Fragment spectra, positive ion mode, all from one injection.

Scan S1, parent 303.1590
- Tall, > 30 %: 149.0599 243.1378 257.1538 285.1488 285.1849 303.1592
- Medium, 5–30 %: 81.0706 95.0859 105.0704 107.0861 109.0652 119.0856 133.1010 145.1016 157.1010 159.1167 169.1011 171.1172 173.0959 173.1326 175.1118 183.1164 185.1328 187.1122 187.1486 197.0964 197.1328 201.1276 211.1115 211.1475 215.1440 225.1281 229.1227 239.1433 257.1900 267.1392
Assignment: The ion is C18H23O4+. Elutes at 557 s.
Annotated peaks: 81.0706: C6H9+; 95.0859: C7H11+; 105.0704: C8H9+ (C10H14O4 lost); 107.0861: C8H11+ (C10H12O4 lost); 109.0652: C7H9O+ (C11H14O3 lost); 119.0856: C9H11+ (C9H12O4 lost); 133.1010: C10H13+ (C8H10O4 lost); 145.1016: C11H13+ (C7H10O4 lost); 149.0599: C9H9O2+ (C9H14O2 lost); 159.1167: C12H15+ (C6H8O4 lost); 169.1011: C13H13+ (C5H10O4 lost); 171.1172: C13H15+ (C5H8O4 lost); 173.1326: C13H17+ (C5H6O4 lost); 175.1118: C12H15O+ (C6H8O3 lost); 183.1164: C14H15+ (C4H8O4 lost); 185.1328: C14H17+ (C4H6O4 lost); 187.1122: C13H15O+ (C5H8O3 lost); 187.1486: C14H19+ (C4H4O4 lost); 197.0964: C14H13O+ (C4H10O3 lost); 197.1328: C15H17+ (C3H6O4 lost); 201.1276: C14H17O+ (C4H6O3 lost); 211.1115: C15H15O+ (C3H8O3 lost); 215.1440: C15H19O+ (C3H4O3 lost); 225.1281: C16H17O+ (C2H6O3 lost); 229.1227: C15H17O2+ (C3H6O2 lost); 239.1433: C17H19O+ (CH2O2 + H2O lost); 243.1378: C16H19O2+ (C2H4O2 lost); 257.1538: C17H21O2+ (CH2O2 lost); 267.1392: C18H19O2+ (2 H2O lost); 285.1488: C18H21O3+ (H2O lost); 303.1592: C18H23O4+ (precursor)

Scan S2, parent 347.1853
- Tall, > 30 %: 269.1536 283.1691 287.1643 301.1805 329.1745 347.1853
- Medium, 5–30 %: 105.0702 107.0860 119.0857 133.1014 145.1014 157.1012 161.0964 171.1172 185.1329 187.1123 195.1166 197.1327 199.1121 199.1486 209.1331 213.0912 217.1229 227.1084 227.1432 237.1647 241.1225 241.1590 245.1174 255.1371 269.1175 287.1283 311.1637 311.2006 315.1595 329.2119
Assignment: The ion is C20H27O5+. Elutes at 558 s.
Annotated peaks: 105.0702: C8H9+; 107.0860: C8H11+; 119.0857: C9H11+; 133.1014: C10H13+; 145.1014: C11H13+; 161.0964: C11H13O+ (C9H14O4 lost); 171.1172: C13H15+ (C7H12O5 lost); 185.1329: C14H17+ (C6H10O5 lost); 187.1123: C13H15O+ (C7H12O4 lost); 195.1166: C15H15+ (C5H12O5 lost); 197.1327: C15H17+ (C5H10O5 lost); 199.1121: C14H15O+ (C6H12O4 lost); 199.1486: C15H19+ (C5H8O5 lost); 209.1331: C16H17+ (C4H10O5 lost); 213.0912: C14H13O2+ (C6H14O3 lost); 217.1229: C14H17O2+ (C6H10O3 lost); 227.1432: C16H19O+ (C4H8O4 lost); 237.1647: C18H21+ (C2H6O5 lost); 241.1225: C16H17O2+ (C4H10O3 lost); 241.1590: C17H21O+ (C3H6O4 lost); 245.1174: C15H17O3+ (C5H10O2 lost); 269.1175: C17H17O3+ (C3H10O2 lost); 269.1536: C18H21O2+ (C2H6O3 lost); 283.1691: C19H23O2+ (CH2O2 + H2O lost); 287.1283: C17H19O4+ (C3H8O lost); 287.1643: C18H23O3+ (C2H4O2 lost); 301.1805: C19H25O3+ (CH2O2 lost); 315.1595: C19H23O4+ (CH4O lost); 329.1745: C20H25O4+ (H2O lost); 347.1853: C20H27O5+ (precursor)

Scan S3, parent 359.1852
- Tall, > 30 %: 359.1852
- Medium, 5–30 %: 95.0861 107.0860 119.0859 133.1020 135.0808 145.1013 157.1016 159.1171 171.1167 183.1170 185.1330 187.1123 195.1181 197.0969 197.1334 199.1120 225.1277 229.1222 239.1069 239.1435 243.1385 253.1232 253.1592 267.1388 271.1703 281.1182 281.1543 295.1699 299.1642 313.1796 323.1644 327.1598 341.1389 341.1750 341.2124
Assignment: The ion is C21H27O5+. Elutes at 558 s.
Annotated peaks: 95.0861: C7H11+; 107.0860: C8H11+; 119.0859: C9H11+; 133.1020: C10H13+; 135.0808: C9H11O+; 145.1013: C11H13+; 159.1171: C12H15+; 171.1167: C13H15+ (C8H12O5 lost); 183.1170: C14H15+ (C7H12O5 lost); 185.1330: C14H17+ (C7H10O5 lost); 187.1123: C13H15O+ (C8H12O4 lost); 195.1181: C15H15+ (C6H12O5 lost); 197.0969: C14H13O+ (C7H14O4 lost); 197.1334: C15H17+ (C6H10O5 lost); 199.1120: C14H15O+ (C7H12O4 lost); 225.1277: C16H17O+ (C5H10O4 lost); 229.1222: C15H17O2+ (C6H10O3 lost); 239.1069: C16H15O2+ (C5H12O3 lost); 239.1435: C17H19O+ (C4H8O4 lost); 243.1385: C16H19O2+ (C5H8O3 lost); 253.1232: C17H17O2+ (C4H10O3 lost); 253.1592: C18H21O+ (C3H6O4 lost); 267.1388: C18H19O2+ (C3H8O3 lost); 271.1703: C18H23O2+ (C3H4O3 lost); 281.1182: C18H17O3+ (C3H10O2 lost); 281.1543: C19H21O2+ (C2H6O3 lost); 295.1699: C20H23O2+ (CH2O2 + H2O lost); 299.1642: C19H23O3+ (C2H4O2 lost); 313.1796: C20H25O3+ (CH2O2 lost); 323.1644: C21H23O3+ (2 H2O lost); 327.1598: C20H23O4+ (CH4O lost); 341.1750: C21H25O4+ (H2O lost); 359.1852: C21H27O5+ (precursor)

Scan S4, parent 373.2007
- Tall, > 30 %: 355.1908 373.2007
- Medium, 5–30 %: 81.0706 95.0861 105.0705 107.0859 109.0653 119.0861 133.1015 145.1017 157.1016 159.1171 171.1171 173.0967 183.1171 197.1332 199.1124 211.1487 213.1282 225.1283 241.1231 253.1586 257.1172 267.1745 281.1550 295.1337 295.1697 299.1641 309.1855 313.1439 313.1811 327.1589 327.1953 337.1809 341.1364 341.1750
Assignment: The ion is C22H29O5+. Elutes at 559 s.
Annotated peaks: 81.0706: C6H9+; 95.0861: C7H11+; 105.0705: C8H9+; 107.0859: C8H11+; 109.0653: C7H9O+; 119.0861: C9H11+; 133.1015: C10H13+; 145.1017: C11H13+; 159.1171: C12H15+; 171.1171: C13H15+; 183.1171: C14H15+ (C8H14O5 lost); 197.1332: C15H17+ (C7H12O5 lost); 199.1124: C14H15O+ (C8H14O4 lost); 211.1487: C16H19+ (C6H10O5 lost); 213.1282: C15H17O+ (C7H12O4 lost); 225.1283: C16H17O+ (C6H12O4 lost); 241.1231: C16H17O2+ (C6H12O3 lost); 253.1586: C18H21O+ (C4H8O4 lost); 257.1172: C16H17O3+ (C6H12O2 lost); 267.1745: C19H23O+ (C3H6O4 lost); 281.1550: C19H21O2+ (C3H8O3 lost); 295.1337: C19H19O3+ (C3H10O2 lost); 295.1697: C20H23O2+ (C2H6O3 lost); 299.1641: C19H23O3+ (C3H6O2 lost); 309.1855: C21H25O2+ (CH2O2 + H2O lost); 313.1439: C19H21O4+ (C3H8O lost); 313.1811: C20H25O3+ (C2H4O2 lost); 327.1589: C20H23O4+ (C2H6O lost); 327.1953: C21H27O3+ (CH2O2 lost); 337.1809: C22H25O3+ (2 H2O lost); 341.1750: C21H25O4+ (CH4O lost); 355.1908: C22H27O4+ (H2O lost); 373.2007: C22H29O5+ (precursor)

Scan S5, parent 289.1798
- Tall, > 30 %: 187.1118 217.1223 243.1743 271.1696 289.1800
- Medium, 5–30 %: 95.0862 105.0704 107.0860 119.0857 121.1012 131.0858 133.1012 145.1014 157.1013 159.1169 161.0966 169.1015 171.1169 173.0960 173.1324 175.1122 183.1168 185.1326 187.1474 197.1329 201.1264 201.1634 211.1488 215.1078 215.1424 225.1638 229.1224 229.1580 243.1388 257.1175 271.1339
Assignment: The ion is C18H25O3+. Elutes at 560 s.
Annotated peaks: 95.0862: C7H11+ (C11H14O3 lost); 105.0704: C8H9+ (C10H16O3 lost); 107.0860: C8H11+ (C10H14O3 lost); 119.0857: C9H11+ (C9H14O3 lost); 121.1012: C9H13+ (C9H12O3 lost); 131.0858: C10H11+ (C8H14O3 lost); 133.1012: C10H13+ (C8H12O3 lost); 145.1014: C11H13+ (C7H12O3 lost); 159.1169: C12H15+ (C6H10O3 lost); 161.0966: C11H13O+ (C7H12O2 lost); 169.1015: C13H13+ (C5H12O3 lost); 171.1169: C13H15+ (C5H10O3 lost); 173.1324: C13H17+ (C5H8O3 lost); 175.1122: C12H15O+ (C6H10O2 lost); 183.1168: C14H15+ (C4H10O3 lost); 185.1326: C14H17+ (C4H8O3 lost); 187.1118: C13H15O+ (C5H10O2 lost); 197.1329: C15H17+ (C3H8O3 lost); 201.1634: C15H21+ (C3H4O3 lost); 211.1488: C16H19+ (C2H6O3 lost); 215.1078: C14H15O2+ (C4H10O lost); 217.1223: C14H17O2+ (C4H8O lost); 225.1638: C17H21+ (CH2O2 + H2O lost); 229.1224: C15H17O2+ (C3H8O lost); 243.1388: C16H19O2+ (C2H6O lost); 243.1743: C17H23O+ (CH2O2 lost); 271.1696: C18H23O2+ (H2O lost); 289.1800: C18H25O3+ (precursor)

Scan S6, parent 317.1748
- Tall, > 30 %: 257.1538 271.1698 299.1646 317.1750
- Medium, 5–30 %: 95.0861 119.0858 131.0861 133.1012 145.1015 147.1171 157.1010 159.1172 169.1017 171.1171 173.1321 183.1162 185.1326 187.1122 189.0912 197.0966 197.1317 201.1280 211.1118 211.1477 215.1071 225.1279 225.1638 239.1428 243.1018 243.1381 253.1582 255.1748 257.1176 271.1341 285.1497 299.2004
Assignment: Likely formula C19H24O4 ([M+H]+, ion C19H25O4+). Elutes at 560 s.
Annotated peaks: 95.0861: C7H11+; 119.0858: C9H11+ (C10H14O4 lost); 131.0861: C10H11+ (C9H14O4 lost); 133.1012: C10H13+ (C9H12O4 lost); 145.1015: C11H13+ (C8H12O4 lost); 147.1171: C11H15+ (C8H10O4 lost); 159.1172: C12H15+ (C7H10O4 lost); 169.1017: C13H13+ (C6H12O4 lost); 171.1171: C13H15+ (C6H10O4 lost); 173.1321: C13H17+ (C6H8O4 lost); 185.1326: C14H17+ (C5H8O4 lost); 187.1122: C13H15O+ (C6H10O3 lost); 189.0912: C12H13O2+ (C7H12O2 lost); 197.0966: C14H13O+ (C5H12O3 lost); 201.1280: C14H17O+ (C5H8O3 lost); 211.1118: C15H15O+ (C4H10O3 lost); 211.1477: C16H19+ (C3H6O4 lost); 215.1071: C14H15O2+ (C5H10O2 lost); 225.1279: C16H17O+ (C3H8O3 lost); 225.1638: C17H21+ (C2H4O4 lost); 239.1428: C17H19O+ (C2H6O3 lost); 243.1018: C15H15O3+ (C4H10O lost); 243.1381: C16H19O2+ (C3H6O2 lost); 255.1748: C18H23O+ (CH2O3 lost); 257.1176: C16H17O3+ (C3H8O lost); 257.1538: C17H21O2+ (C2H4O2 lost); 271.1341: C17H19O3+ (C2H6O lost); 271.1698: C18H23O2+ (CH2O2 lost); 285.1497: C18H21O3+ (CH4O lost); 299.1646: C19H23O3+ (H2O lost); 317.1750: C19H25O4+ (precursor)

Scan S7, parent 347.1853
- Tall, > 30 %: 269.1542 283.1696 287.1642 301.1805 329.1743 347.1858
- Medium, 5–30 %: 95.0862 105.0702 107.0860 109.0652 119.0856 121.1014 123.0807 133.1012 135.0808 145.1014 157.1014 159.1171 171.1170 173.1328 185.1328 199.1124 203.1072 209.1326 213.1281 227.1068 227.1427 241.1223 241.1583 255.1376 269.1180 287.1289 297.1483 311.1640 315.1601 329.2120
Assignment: The ion is C20H27O5+. Elutes at 564 s.
Annotated peaks: 95.0862: C7H11+; 105.0702: C8H9+; 107.0860: C8H11+; 109.0652: C7H9O+; 119.0856: C9H11+; 121.1014: C9H13+; 123.0807: C8H11O+; 133.1012: C10H13+; 135.0808: C9H11O+; 145.1014: C11H13+; 159.1171: C12H15+ (C8H12O5 lost); 171.1170: C13H15+ (C7H12O5 lost); 173.1328: C13H17+ (C7H10O5 lost); 185.1328: C14H17+ (C6H10O5 lost); 199.1124: C14H15O+ (C6H12O4 lost); 203.1072: C13H15O2+ (C7H12O3 lost); 209.1326: C16H17+ (C4H10O5 lost); 213.1281: C15H17O+ (C5H10O4 lost); 227.1068: C15H15O2+ (C5H12O3 lost); 227.1427: C16H19O+ (C4H8O4 lost); 241.1223: C16H17O2+ (C4H10O3 lost); 269.1180: C17H17O3+ (C3H10O2 lost); 269.1542: C18H21O2+ (C2H6O3 lost); 283.1696: C19H23O2+ (CH2O2 + H2O lost); 287.1289: C17H19O4+ (C3H8O lost); 287.1642: C18H23O3+ (C2H4O2 lost); 297.1483: C19H21O3+ (CH6O2 lost); 301.1805: C19H25O3+ (CH2O2 lost); 311.1640: C20H23O3+ (2 H2O lost); 315.1601: C19H23O4+ (CH4O lost); 329.1743: C20H25O4+ (H2O lost); 347.1858: C20H27O5+ (precursor)

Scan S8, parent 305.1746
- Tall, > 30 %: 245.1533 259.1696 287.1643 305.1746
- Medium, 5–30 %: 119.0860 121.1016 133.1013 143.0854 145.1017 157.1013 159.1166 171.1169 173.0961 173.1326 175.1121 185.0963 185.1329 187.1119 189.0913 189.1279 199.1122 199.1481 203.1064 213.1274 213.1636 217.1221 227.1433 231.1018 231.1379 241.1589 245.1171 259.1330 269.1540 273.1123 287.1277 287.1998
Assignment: The ion is C18H25O4+. Elutes at 565 s.
Annotated peaks: 119.0860: C9H11+ (C9H14O4 lost); 121.1016: C9H13+ (C9H12O4 lost); 133.1013: C10H13+ (C8H12O4 lost); 143.0854: C11H11+ (C7H14O4 lost); 145.1017: C11H13+ (C7H12O4 lost); 159.1166: C12H15+ (C6H10O4 lost); 171.1169: C13H15+ (C5H10O4 lost); 173.1326: C13H17+ (C5H8O4 lost); 175.1121: C12H15O+ (C6H10O3 lost); 185.0963: C13H13O+ (C5H12O3 lost); 185.1329: C14H17+ (C4H8O4 lost); 187.1119: C13H15O+ (C5H10O3 lost); 189.0913: C12H13O2+ (C6H12O2 lost); 189.1279: C13H17O+ (C5H8O3 lost); 199.1122: C14H15O+ (C4H10O3 lost); 199.1481: C15H19+ (C3H6O4 lost); 203.1064: C13H15O2+ (C5H10O2 lost); 213.1274: C15H17O+ (C3H8O3 lost); 213.1636: C16H21+ (C2H4O4 lost); 217.1221: C14H17O2+ (C4H8O2 lost); 227.1433: C16H19O+ (C2H6O3 lost); 231.1018: C14H15O3+ (C4H10O lost); 231.1379: C15H19O2+ (C3H6O2 lost); 241.1589: C17H21O+ (CH2O2 + H2O lost); 245.1171: C15H17O3+ (C3H8O lost); 245.1533: C16H21O2+ (C2H4O2 lost); 259.1330: C16H19O3+ (C2H6O lost); 259.1696: C17H23O2+ (CH2O2 lost); 269.1540: C18H21O2+ (2 H2O lost); 287.1643: C18H23O3+ (H2O lost); 305.1746: C18H25O4+ (precursor)

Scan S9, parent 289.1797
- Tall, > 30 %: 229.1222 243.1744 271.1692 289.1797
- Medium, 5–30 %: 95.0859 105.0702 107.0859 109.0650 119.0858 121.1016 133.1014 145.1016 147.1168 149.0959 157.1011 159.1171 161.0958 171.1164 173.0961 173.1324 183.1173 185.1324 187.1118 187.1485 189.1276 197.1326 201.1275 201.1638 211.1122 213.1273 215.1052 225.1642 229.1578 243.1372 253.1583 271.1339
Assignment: The ion is C18H25O3+. Elutes at 566 s.
Annotated peaks: 95.0859: C7H11+ (C11H14O3 lost); 105.0702: C8H9+ (C10H16O3 lost); 107.0859: C8H11+ (C10H14O3 lost); 109.0650: C7H9O+ (C11H16O2 lost); 119.0858: C9H11+ (C9H14O3 lost); 121.1016: C9H13+ (C9H12O3 lost); 133.1014: C10H13+ (C8H12O3 lost); 145.1016: C11H13+ (C7H12O3 lost); 147.1168: C11H15+ (C7H10O3 lost); 149.0959: C10H13O+ (C8H12O2 lost); 159.1171: C12H15+ (C6H10O3 lost); 161.0958: C11H13O+ (C7H12O2 lost); 171.1164: C13H15+ (C5H10O3 lost); 173.1324: C13H17+ (C5H8O3 lost); 183.1173: C14H15+ (C4H10O3 lost); 185.1324: C14H17+ (C4H8O3 lost); 187.1118: C13H15O+ (C5H10O2 lost); 187.1485: C14H19+ (C4H6O3 lost); 189.1276: C13H17O+ (C5H8O2 lost); 197.1326: C15H17+ (C3H8O3 lost); 201.1275: C14H17O+ (C4H8O2 lost); 201.1638: C15H21+ (C3H4O3 lost); 211.1122: C15H15O+ (C3H10O2 lost); 213.1273: C15H17O+ (C3H8O2 lost); 225.1642: C17H21+ (CH2O2 + H2O lost); 229.1222: C15H17O2+ (C3H8O lost); 243.1744: C17H23O+ (CH2O2 lost); 253.1583: C18H21O+ (2 H2O lost); 271.1692: C18H23O2+ (H2O lost); 289.1797: C18H25O3+ (precursor)

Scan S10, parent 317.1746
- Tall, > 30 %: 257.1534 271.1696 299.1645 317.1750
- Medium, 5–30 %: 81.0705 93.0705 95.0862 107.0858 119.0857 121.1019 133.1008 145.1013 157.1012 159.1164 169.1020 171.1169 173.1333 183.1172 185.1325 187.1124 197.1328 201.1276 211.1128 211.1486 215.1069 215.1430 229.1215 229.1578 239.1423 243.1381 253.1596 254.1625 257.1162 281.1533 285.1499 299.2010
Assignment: The ion is C19H25O4+. Elutes at 566 s.
Annotated peaks: 81.0705: C6H9+; 93.0705: C7H9+; 95.0862: C7H11+; 107.0858: C8H11+; 119.0857: C9H11+ (C10H14O4 lost); 121.1019: C9H13+ (C10H12O4 lost); 133.1008: C10H13+ (C9H12O4 lost); 145.1013: C11H13+ (C8H12O4 lost); 159.1164: C12H15+ (C7H10O4 lost); 169.1020: C13H13+ (C6H12O4 lost); 171.1169: C13H15+ (C6H10O4 lost); 173.1333: C13H17+ (C6H8O4 lost); 183.1172: C14H15+ (C5H10O4 lost); 185.1325: C14H17+ (C5H8O4 lost); 187.1124: C13H15O+ (C6H10O3 lost); 197.1328: C15H17+ (C4H8O4 lost); 201.1276: C14H17O+ (C5H8O3 lost); 211.1128: C15H15O+ (C4H10O3 lost); 211.1486: C16H19+ (C3H6O4 lost); 215.1069: C14H15O2+ (C5H10O2 lost); 215.1430: C15H19O+ (C4H6O3 lost); 243.1381: C16H19O2+ (C3H6O2 lost); 253.1596: C18H21O+ (CH2O2 + H2O lost); 257.1534: C17H21O2+ (C2H4O2 lost); 271.1696: C18H23O2+ (CH2O2 lost); 281.1533: C19H21O2+ (2 H2O lost); 285.1499: C18H21O3+ (CH4O lost); 299.1645: C19H23O3+ (H2O lost); 317.1750: C19H25O4+ (precursor)

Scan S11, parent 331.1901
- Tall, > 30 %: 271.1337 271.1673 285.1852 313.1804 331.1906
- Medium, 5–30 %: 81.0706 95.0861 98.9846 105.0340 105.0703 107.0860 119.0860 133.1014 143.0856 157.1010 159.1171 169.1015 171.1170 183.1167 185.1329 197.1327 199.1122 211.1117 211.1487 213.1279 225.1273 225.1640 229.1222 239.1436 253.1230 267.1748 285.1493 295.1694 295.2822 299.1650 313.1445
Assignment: The ion is C20H27O4+. Elutes at 567 s.
Annotated peaks: 81.0706: C6H9+; 95.0861: C7H11+; 105.0340: C7H5O+; 105.0703: C8H9+; 107.0860: C8H11+; 119.0860: C9H11+; 133.1014: C10H13+ (C10H14O4 lost); 143.0856: C11H11+ (C9H16O4 lost); 159.1171: C12H15+ (C8H12O4 lost); 169.1015: C13H13+ (C7H14O4 lost); 171.1170: C13H15+ (C7H12O4 lost); 183.1167: C14H15+ (C6H12O4 lost); 185.1329: C14H17+ (C6H10O4 lost); 197.1327: C15H17+ (C5H10O4 lost); 199.1122: C14H15O+ (C6H12O3 lost); 211.1117: C15H15O+ (C5H12O3 lost); 211.1487: C16H19+ (C4H8O4 lost); 213.1279: C15H17O+ (C5H10O3 lost); 225.1273: C16H17O+ (C4H10O3 lost); 225.1640: C17H21+ (C3H6O4 lost); 229.1222: C15H17O2+ (C5H10O2 lost); 239.1436: C17H19O+ (C3H8O3 lost); 253.1230: C17H17O2+ (C3H10O2 lost); 267.1748: C19H23O+ (CH2O2 + H2O lost); 271.1337: C17H19O3+ (C3H8O lost); 285.1493: C18H21O3+ (C2H6O lost); 285.1852: C19H25O2+ (CH2O2 lost); 295.1694: C20H23O2+ (2 H2O lost); 299.1650: C19H23O3+ (CH4O lost); 313.1804: C20H25O3+ (H2O lost); 331.1906: C20H27O4+ (precursor)

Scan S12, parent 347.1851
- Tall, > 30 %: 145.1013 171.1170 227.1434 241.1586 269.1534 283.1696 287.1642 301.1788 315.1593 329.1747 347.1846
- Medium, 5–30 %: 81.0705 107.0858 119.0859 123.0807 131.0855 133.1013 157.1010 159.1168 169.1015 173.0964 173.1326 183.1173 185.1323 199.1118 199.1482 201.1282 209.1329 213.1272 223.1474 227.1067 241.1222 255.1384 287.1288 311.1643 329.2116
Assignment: The ion is C20H27O5+. Elutes at 569 s.
Annotated peaks: 81.0705: C6H9+; 107.0858: C8H11+; 119.0859: C9H11+; 123.0807: C8H11O+; 131.0855: C10H11+; 133.1013: C10H13+; 145.1013: C11H13+; 159.1168: C12H15+ (C8H12O5 lost); 169.1015: C13H13+ (C7H14O5 lost); 171.1170: C13H15+ (C7H12O5 lost); 173.1326: C13H17+ (C7H10O5 lost); 183.1173: C14H15+ (C6H12O5 lost); 185.1323: C14H17+ (C6H10O5 lost); 199.1118: C14H15O+ (C6H12O4 lost); 199.1482: C15H19+ (C5H8O5 lost); 201.1282: C14H17O+ (C6H10O4 lost); 209.1329: C16H17+ (C4H10O5 lost); 213.1272: C15H17O+ (C5H10O4 lost); 227.1067: C15H15O2+ (C5H12O3 lost); 227.1434: C16H19O+ (C4H8O4 lost); 241.1222: C16H17O2+ (C4H10O3 lost); 241.1586: C17H21O+ (C3H6O4 lost); 255.1384: C17H19O2+ (C3H8O3 lost); 269.1534: C18H21O2+ (C2H6O3 lost); 283.1696: C19H23O2+ (CH2O2 + H2O lost); 287.1288: C17H19O4+ (C3H8O lost); 287.1642: C18H23O3+ (C2H4O2 lost); 311.1643: C20H23O3+ (2 H2O lost); 315.1593: C19H23O4+ (CH4O lost); 329.1747: C20H25O4+ (H2O lost); 347.1846: C20H27O5+ (precursor)

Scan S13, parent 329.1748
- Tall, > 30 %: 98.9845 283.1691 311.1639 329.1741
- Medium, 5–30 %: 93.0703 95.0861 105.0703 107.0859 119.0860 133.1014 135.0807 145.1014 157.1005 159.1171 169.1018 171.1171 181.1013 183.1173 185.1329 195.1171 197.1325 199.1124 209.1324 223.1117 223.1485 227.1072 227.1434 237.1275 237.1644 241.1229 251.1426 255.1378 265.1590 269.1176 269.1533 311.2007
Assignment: The ion is C20H25O4+. Elutes at 570 s.
Annotated peaks: 93.0703: C7H9+; 95.0861: C7H11+; 105.0703: C8H9+; 107.0859: C8H11+; 119.0860: C9H11+; 133.1014: C10H13+ (C10H12O4 lost); 135.0807: C9H11O+ (C11H14O3 lost); 145.1014: C11H13+ (C9H12O4 lost); 159.1171: C12H15+ (C8H10O4 lost); 169.1018: C13H13+ (C7H12O4 lost); 171.1171: C13H15+ (C7H10O4 lost); 181.1013: C14H13+ (C6H12O4 lost); 183.1173: C14H15+ (C6H10O4 lost); 185.1329: C14H17+ (C6H8O4 lost); 195.1171: C15H15+ (C5H10O4 lost); 197.1325: C15H17+ (C5H8O4 lost); 199.1124: C14H15O+ (C6H10O3 lost); 209.1324: C16H17+ (C4H8O4 lost); 223.1117: C16H15O+ (C4H10O3 lost); 223.1485: C17H19+ (C3H6O4 lost); 227.1072: C15H15O2+ (C5H10O2 lost); 227.1434: C16H19O+ (C4H6O3 lost); 237.1275: C17H17O+ (C3H8O3 lost); 237.1644: C18H21+ (C2H4O4 lost); 241.1229: C16H17O2+ (C4H8O2 lost); 255.1378: C17H19O2+ (C3H6O2 lost); 265.1590: C19H21O+ (CH2O2 + H2O lost); 269.1176: C17H17O3+ (C3H8O lost); 269.1533: C18H21O2+ (C2H4O2 lost); 283.1691: C19H23O2+ (CH2O2 lost); 311.1639: C20H23O3+ (H2O lost); 329.1741: C20H25O4+ (precursor)

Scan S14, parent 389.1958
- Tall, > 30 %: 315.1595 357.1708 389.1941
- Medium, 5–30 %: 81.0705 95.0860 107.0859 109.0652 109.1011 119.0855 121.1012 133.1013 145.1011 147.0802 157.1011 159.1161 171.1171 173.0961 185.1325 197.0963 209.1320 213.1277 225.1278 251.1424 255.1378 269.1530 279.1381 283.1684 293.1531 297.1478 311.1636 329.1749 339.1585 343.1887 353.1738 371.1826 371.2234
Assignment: The ion is C22H29O6+. Elutes at 570 s.
Annotated peaks: 81.0705: C6H9+; 95.0860: C7H11+; 107.0859: C8H11+; 109.0652: C7H9O+; 109.1011: C8H13+; 119.0855: C9H11+; 121.1012: C9H13+; 133.1013: C10H13+; 145.1011: C11H13+; 147.0802: C10H11O+; 171.1171: C13H15+; 185.1325: C14H17+; 197.0963: C14H13O+ (C8H16O5 lost); 209.1320: C16H17+ (C6H12O6 lost); 213.1277: C15H17O+ (C7H12O5 lost); 225.1278: C16H17O+ (C6H12O5 lost); 255.1378: C17H19O2+ (C5H10O4 lost); 279.1381: C19H19O2+ (C3H10O4 lost); 315.1595: C19H23O4+ (C3H6O2 lost); 329.1749: C20H25O4+ (C2H4O2 lost); 357.1708: C21H25O5+ (CH4O lost); 389.1941: C22H29O6+ (precursor)

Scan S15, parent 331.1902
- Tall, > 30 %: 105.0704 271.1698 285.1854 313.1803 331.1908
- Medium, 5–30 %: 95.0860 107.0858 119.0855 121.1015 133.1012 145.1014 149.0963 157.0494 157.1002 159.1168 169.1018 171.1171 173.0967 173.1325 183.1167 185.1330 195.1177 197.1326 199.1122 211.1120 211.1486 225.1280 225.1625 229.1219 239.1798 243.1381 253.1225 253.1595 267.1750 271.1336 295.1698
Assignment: The ion is C20H27O4+. Elutes at 574 s.
Annotated peaks: 95.0860: C7H11+; 105.0704: C8H9+; 107.0858: C8H11+; 119.0855: C9H11+; 121.1015: C9H13+; 133.1012: C10H13+ (C10H14O4 lost); 145.1014: C11H13+ (C9H14O4 lost); 149.0963: C10H13O+ (C10H14O3 lost); 157.0494: C7H9O4+ (C13H18 lost); 159.1168: C12H15+ (C8H12O4 lost); 169.1018: C13H13+ (C7H14O4 lost); 171.1171: C13H15+ (C7H12O4 lost); 173.1325: C13H17+ (C7H10O4 lost); 183.1167: C14H15+ (C6H12O4 lost); 185.1330: C14H17+ (C6H10O4 lost); 195.1177: C15H15+ (C5H12O4 lost); 197.1326: C15H17+ (C5H10O4 lost); 199.1122: C14H15O+ (C6H12O3 lost); 211.1120: C15H15O+ (C5H12O3 lost); 211.1486: C16H19+ (C4H8O4 lost); 225.1280: C16H17O+ (C4H10O3 lost); 229.1219: C15H17O2+ (C5H10O2 lost); 239.1798: C18H23+ (C2H4O4 lost); 243.1381: C16H19O2+ (C4H8O2 lost); 253.1225: C17H17O2+ (C3H10O2 lost); 253.1595: C18H21O+ (C2H6O3 lost); 267.1750: C19H23O+ (CH2O2 + H2O lost); 271.1336: C17H19O3+ (C3H8O lost); 271.1698: C18H23O2+ (C2H4O2 lost); 285.1854: C19H25O2+ (CH2O2 lost); 295.1698: C20H23O2+ (2 H2O lost); 313.1803: C20H25O3+ (H2O lost); 331.1908: C20H27O4+ (precursor)

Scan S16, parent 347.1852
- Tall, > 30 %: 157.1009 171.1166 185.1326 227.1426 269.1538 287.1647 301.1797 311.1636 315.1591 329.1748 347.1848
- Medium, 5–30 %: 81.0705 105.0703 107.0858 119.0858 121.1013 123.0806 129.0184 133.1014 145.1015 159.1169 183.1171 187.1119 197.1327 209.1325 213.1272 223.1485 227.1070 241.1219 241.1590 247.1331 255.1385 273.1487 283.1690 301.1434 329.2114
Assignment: The ion is C20H27O5+. Elutes at 575 s.
Annotated peaks: 81.0705: C6H9+; 105.0703: C8H9+; 107.0858: C8H11+; 119.0858: C9H11+; 121.1013: C9H13+; 123.0806: C8H11O+; 129.0184: C5H5O4+; 133.1014: C10H13+; 145.1015: C11H13+; 159.1169: C12H15+ (C8H12O5 lost); 171.1166: C13H15+ (C7H12O5 lost); 183.1171: C14H15+ (C6H12O5 lost); 185.1326: C14H17+ (C6H10O5 lost); 187.1119: C13H15O+ (C7H12O4 lost); 197.1327: C15H17+ (C5H10O5 lost); 209.1325: C16H17+ (C4H10O5 lost); 213.1272: C15H17O+ (C5H10O4 lost); 223.1485: C17H19+ (C3H8O5 lost); 227.1070: C15H15O2+ (C5H12O3 lost); 241.1590: C17H21O+ (C3H6O4 lost); 247.1331: C15H19O3+ (C5H8O2 lost); 255.1385: C17H19O2+ (C3H8O3 lost); 269.1538: C18H21O2+ (C2H6O3 lost); 273.1487: C17H21O3+ (C3H6O2 lost); 283.1690: C19H23O2+ (CH2O2 + H2O lost); 287.1647: C18H23O3+ (C2H4O2 lost); 301.1434: C18H21O4+ (C2H6O lost); 301.1797: C19H25O3+ (CH2O2 lost); 315.1591: C19H23O4+ (CH4O lost); 329.1748: C20H25O4+ (H2O lost); 347.1848: C20H27O5+ (precursor)

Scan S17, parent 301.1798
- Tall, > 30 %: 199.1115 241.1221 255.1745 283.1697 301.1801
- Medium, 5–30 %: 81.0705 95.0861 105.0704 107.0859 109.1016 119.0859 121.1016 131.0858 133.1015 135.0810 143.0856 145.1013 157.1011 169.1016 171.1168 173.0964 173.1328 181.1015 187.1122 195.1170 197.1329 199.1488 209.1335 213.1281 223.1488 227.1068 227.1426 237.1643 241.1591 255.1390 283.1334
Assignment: The ion is C19H25O3+. Elutes at 575 s.
Annotated peaks: 81.0705: C6H9+; 95.0861: C7H11+; 105.0704: C8H9+ (C11H16O3 lost); 107.0859: C8H11+ (C11H14O3 lost); 109.1016: C8H13+ (C11H12O3 lost); 119.0859: C9H11+ (C10H14O3 lost); 121.1016: C9H13+ (C10H12O3 lost); 131.0858: C10H11+ (C9H14O3 lost); 133.1015: C10H13+ (C9H12O3 lost); 135.0810: C9H11O+ (C10H14O2 lost); 143.0856: C11H11+ (C8H14O3 lost); 145.1013: C11H13+ (C8H12O3 lost); 169.1016: C13H13+ (C6H12O3 lost); 171.1168: C13H15+ (C6H10O3 lost); 173.1328: C13H17+ (C6H8O3 lost); 181.1015: C14H13+ (C5H12O3 lost); 187.1122: C13H15O+ (C6H10O2 lost); 195.1170: C15H15+ (C4H10O3 lost); 197.1329: C15H17+ (C4H8O3 lost); 199.1115: C14H15O+ (C5H10O2 lost); 199.1488: C15H19+ (C4H6O3 lost); 209.1335: C16H17+ (C3H8O3 lost); 213.1281: C15H17O+ (C4H8O2 lost); 223.1488: C17H19+ (C2H6O3 lost); 227.1068: C15H15O2+ (C4H10O lost); 237.1643: C18H21+ (CH2O2 + H2O lost); 241.1221: C16H17O2+ (C3H8O lost); 241.1591: C17H21O+ (C2H4O2 lost); 255.1390: C17H19O2+ (C2H6O lost); 255.1745: C18H23O+ (CH2O2 lost); 283.1697: C19H23O2+ (H2O lost); 301.1801: C19H25O3+ (precursor)

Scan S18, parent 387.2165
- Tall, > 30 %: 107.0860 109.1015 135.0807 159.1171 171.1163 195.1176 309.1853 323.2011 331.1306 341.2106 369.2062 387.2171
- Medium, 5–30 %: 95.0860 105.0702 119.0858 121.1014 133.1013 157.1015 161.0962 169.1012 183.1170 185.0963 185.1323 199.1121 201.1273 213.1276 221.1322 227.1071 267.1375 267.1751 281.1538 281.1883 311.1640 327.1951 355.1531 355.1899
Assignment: The ion is C23H31O5+. Elutes at 576 s.
Annotated peaks: 95.0860: C7H11+; 105.0702: C8H9+; 107.0860: C8H11+; 109.1015: C8H13+; 119.0858: C9H11+; 121.1014: C9H13+; 133.1013: C10H13+; 135.0807: C9H11O+; 159.1171: C12H15+; 161.0962: C11H13O+; 169.1012: C13H13+; 171.1163: C13H15+; 183.1170: C14H15+; 185.0963: C13H13O+; 185.1323: C14H17+; 195.1176: C15H15+ (C8H16O5 lost); 199.1121: C14H15O+ (C9H16O4 lost); 201.1273: C14H17O+ (C9H14O4 lost); 213.1276: C15H17O+ (C8H14O4 lost); 221.1322: C17H17+ (C6H14O5 lost); 227.1071: C15H15O2+ (C8H16O3 lost); 267.1751: C19H23O+ (C4H8O4 lost); 281.1538: C19H21O2+ (C4H10O3 lost); 309.1853: C21H25O2+ (C2H6O3 lost); 311.1640: C20H23O3+ (C3H8O2 lost); 323.2011: C22H27O2+ (CH2O2 + H2O lost); 327.1951: C21H27O3+ (C2H4O2 lost); 369.2062: C23H29O4+ (H2O lost); 387.2171: C23H31O5+ (precursor)

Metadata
Source given for the study: environmental samples
Acquired on: Q Exactive
Preparation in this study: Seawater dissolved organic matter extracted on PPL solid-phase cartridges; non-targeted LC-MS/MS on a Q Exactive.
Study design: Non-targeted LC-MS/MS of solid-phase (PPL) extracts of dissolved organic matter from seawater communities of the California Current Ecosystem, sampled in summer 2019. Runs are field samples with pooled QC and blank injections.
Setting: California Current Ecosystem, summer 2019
Extract: PPL solid-phase extraction
Material: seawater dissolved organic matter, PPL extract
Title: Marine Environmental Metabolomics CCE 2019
